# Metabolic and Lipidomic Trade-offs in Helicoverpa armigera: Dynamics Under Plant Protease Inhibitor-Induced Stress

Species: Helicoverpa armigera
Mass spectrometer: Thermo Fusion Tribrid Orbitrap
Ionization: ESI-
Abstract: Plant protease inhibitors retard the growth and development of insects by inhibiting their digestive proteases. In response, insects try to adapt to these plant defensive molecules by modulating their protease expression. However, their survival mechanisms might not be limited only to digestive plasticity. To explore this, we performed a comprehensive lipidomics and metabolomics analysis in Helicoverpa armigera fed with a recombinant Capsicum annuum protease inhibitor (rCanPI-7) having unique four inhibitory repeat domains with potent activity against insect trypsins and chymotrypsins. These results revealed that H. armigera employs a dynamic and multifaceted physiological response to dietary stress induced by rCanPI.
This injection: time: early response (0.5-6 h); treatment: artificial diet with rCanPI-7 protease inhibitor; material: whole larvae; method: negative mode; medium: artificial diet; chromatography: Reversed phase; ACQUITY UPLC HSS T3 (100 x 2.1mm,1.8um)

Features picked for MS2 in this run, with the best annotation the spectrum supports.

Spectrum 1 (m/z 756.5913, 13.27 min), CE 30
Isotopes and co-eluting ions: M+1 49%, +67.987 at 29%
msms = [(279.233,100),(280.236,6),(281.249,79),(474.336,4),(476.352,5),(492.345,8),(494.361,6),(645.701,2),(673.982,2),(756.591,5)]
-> Fragment formulas: 494.361 C25H53NO6P-, 492.345 C25H51NO6P-, 476.352 C25H51NO5P-, 474.336 C25H49NO5P-, 281.249 C18H33O2-, 279.233 C18H31O2-. C43H83NO7P-; most likely C43H84NO7P as [M-H]-. No structure assigned. Confidence 0.99.

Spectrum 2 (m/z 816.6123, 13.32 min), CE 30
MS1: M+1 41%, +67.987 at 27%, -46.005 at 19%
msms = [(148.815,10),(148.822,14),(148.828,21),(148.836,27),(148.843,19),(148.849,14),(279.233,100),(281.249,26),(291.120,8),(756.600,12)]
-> Fragment formulas: 281.249 C18H33O2-, 279.233 C18H31O2-. Composition C45H87NO9P-; not identified further. Confidence 0.94.

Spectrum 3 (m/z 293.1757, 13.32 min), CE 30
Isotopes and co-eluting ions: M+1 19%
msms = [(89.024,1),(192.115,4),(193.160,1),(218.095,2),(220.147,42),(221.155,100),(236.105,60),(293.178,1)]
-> Precursor ion composition C17H25O4-; no structure assigned.

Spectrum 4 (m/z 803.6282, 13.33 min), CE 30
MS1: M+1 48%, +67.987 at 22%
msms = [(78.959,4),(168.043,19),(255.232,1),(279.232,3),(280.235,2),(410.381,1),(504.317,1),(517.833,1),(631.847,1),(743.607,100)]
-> Fragment formulas: 743.607 C42H84N2O6P-, 168.043 C4H11NO4P-. Fragments are those of a sphingomyelin. Mass fits SM 38:1;O2, C43H87N2O6P, as [M+HCOO]-.

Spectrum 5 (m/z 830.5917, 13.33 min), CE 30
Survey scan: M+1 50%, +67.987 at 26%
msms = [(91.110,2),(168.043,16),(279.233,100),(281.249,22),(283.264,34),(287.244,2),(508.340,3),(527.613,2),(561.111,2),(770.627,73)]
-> Assigned ions: 283.264 C18H35O2-, 279.233 C18H31O2-. C45H85NO10P-; most likely C44H84NO8P as [M+HCOO]-. No structure assigned. Confidence 0.98.
